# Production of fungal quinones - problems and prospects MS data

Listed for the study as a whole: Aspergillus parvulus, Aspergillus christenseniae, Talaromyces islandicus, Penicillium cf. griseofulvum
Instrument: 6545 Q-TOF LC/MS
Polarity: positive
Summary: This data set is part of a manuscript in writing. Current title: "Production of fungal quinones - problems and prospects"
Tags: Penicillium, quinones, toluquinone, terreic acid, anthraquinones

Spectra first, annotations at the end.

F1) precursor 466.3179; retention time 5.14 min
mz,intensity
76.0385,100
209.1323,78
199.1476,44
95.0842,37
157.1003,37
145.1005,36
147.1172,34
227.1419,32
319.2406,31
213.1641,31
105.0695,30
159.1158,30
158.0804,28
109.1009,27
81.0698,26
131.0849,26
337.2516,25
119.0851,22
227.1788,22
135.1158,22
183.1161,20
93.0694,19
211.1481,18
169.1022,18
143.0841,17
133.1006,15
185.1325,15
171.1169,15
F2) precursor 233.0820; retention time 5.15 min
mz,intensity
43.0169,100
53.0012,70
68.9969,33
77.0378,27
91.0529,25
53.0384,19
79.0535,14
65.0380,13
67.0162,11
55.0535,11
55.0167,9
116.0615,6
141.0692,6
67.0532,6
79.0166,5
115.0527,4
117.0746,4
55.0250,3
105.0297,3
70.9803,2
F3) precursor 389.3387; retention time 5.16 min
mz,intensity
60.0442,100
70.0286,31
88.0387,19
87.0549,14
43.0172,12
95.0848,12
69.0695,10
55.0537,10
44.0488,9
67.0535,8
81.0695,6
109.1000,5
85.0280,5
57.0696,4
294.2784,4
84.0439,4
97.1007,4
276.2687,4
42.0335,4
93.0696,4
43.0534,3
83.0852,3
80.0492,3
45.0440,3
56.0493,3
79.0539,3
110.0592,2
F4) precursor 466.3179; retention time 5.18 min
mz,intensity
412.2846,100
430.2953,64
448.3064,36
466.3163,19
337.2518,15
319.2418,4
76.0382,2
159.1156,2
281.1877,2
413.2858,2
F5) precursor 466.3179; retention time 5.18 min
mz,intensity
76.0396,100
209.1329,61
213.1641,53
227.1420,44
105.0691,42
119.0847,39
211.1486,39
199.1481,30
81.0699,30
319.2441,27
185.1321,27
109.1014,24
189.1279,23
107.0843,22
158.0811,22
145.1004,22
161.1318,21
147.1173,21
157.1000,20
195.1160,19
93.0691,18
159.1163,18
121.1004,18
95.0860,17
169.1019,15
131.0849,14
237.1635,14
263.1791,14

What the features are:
F1 (466.3179): C26H43NO6, seen as [M+H]+. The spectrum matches glycocholic acid, CC(CCC(=O)NCC(=O)O)C1CCC2C3C(O)CC4CC(O)CCC4(C)C3CC(O)C12C (MSI level 2). (Steroids and steroid derivatives).
Peak assignments: m/z 319.2406 C24H31+ (loss of C2H13NO6); m/z 227.1788 C17H23+; m/z 227.1419 C16H19O+; m/z 213.1641 C16H21+; m/z 211.1481 C16H19+; m/z 209.1323 C16H17+; m/z 199.1476 C15H19+; m/z 185.1325 C14H17+; m/z 183.1161 C14H15+; m/z 171.1169 C13H15+; m/z 159.1158 C12H15+; m/z 158.0804 C7H12NO3+ from *C(C)CCC(=O)NCC(=O)O; m/z 157.1003 C12H13+; m/z 147.1172 C11H15+; m/z 145.1005 C11H13+; m/z 143.0841 C11H11+; m/z 135.1158 C10H15+; m/z 133.1006 C10H13+; m/z 131.0849 C10H11+; m/z 119.0851 C9H11+; m/z 109.1009 C8H13+; m/z 105.0695 C8H9+; m/z 95.0842 C7H11+; m/z 93.0694 C7H9+; m/z 81.0698 C6H9+; m/z 76.0385 C2H6NO2+
F2 (233.0820): Ion formula C13H13O4+; adduct and structure open.
Peak assignments: m/z 141.0692 C11H9+ (loss of C2H4O4); m/z 91.0529 C7H7+ (loss of C6H6O4); m/z 79.0535 C6H7+ (loss of C7H6O4); m/z 79.0166 C5H3O+ (loss of C8H10O3); m/z 77.0378 C6H5+ (loss of C7H8O4); m/z 68.9969 C3HO2+ (loss of C10H12O2); m/z 67.0532 C5H7+ (loss of C8H6O4); m/z 65.0380 C5H5+ (loss of C8H8O4); m/z 55.0535 C4H7+ (loss of C9H6O4); m/z 55.0167 C3H3O+ (loss of C10H10O3); m/z 53.0384 C4H5+ (loss of C9H8O4); m/z 53.0012 C3HO+ (loss of C10H12O3); m/z 43.0169 C2H3O+ (loss of C11H10O3)
F3 (389.3387): Likely formula C21H44N2O4 ([M+H]+, ion C21H45N2O4+).
Peak assignments: m/z 294.2784 C19H36NO+ (loss of C2H9NO3); m/z 109.1000 C8H13+; m/z 95.0848 C7H11+; m/z 88.0387 C3H6NO2+; m/z 87.0549 C3H7N2O+; m/z 85.0280 C4H5O2+; m/z 81.0695 C6H9+; m/z 70.0286 C3H4NO+; m/z 69.0695 C5H9+; m/z 67.0535 C5H7+; m/z 60.0442 C2H6NO+; m/z 57.0696 C4H9+; m/z 55.0537 C4H7+; m/z 44.0488 C2H6N+; m/z 43.0172 C2H3O+
F4 (466.3179): C26H43NO6, seen as [M+H]+. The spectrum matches glycocholic acid, CC(CCC(=O)NCC(=O)O)C1CCC2C3C(O)CC4CC(O)CCC4(C)C3CC(O)C12C (MSI level 2). Belongs to Lipids and lipid-like molecules / Steroids and steroid derivatives.
Peak assignments: m/z 466.3163 C26H44NO6+ precursor; m/z 448.3064 C26H42NO5+ (loss of H2O); m/z 430.2953 C26H40NO4+ (loss of 2 H2O); m/z 412.2846 C26H38NO3+ (loss of 3 H2O); m/z 337.2518 C24H33O+ (loss of C2H11NO5); m/z 319.2418 C24H31+ (loss of C2H13NO6)
F5 (466.3179): Level 3: C26H43NO6 | [M+H]+ | glycocholic acid or isomer | CC(CCC(=O)NCC(=O)O)C1CCC2C3C(O)CC4CC(O)CCC4(C)C3CC(O)C12C. Compound class: Lipids and lipid-like molecules / Steroids and steroid derivatives.
Peak assignments: m/z 227.1420 C16H19O+; m/z 213.1641 C16H21+; m/z 211.1486 C16H19+; m/z 209.1329 C16H17+; m/z 199.1481 C15H19+; m/z 195.1160 C15H15+; m/z 185.1321 C14H17+; m/z 159.1163 C12H15+; m/z 158.0811 C7H12NO3+; m/z 157.1000 C12H13+; m/z 147.1173 C11H15+; m/z 145.1004 C11H13+; m/z 131.0849 C10H11+; m/z 121.1004 C9H13+; m/z 119.0847 C9H11+; m/z 109.1014 C8H13+; m/z 107.0843 C8H11+; m/z 105.0691 C8H9+; m/z 95.0860 C7H11+; m/z 93.0691 C7H9+; m/z 81.0699 C6H9+; m/z 76.0396 C2H6NO2+
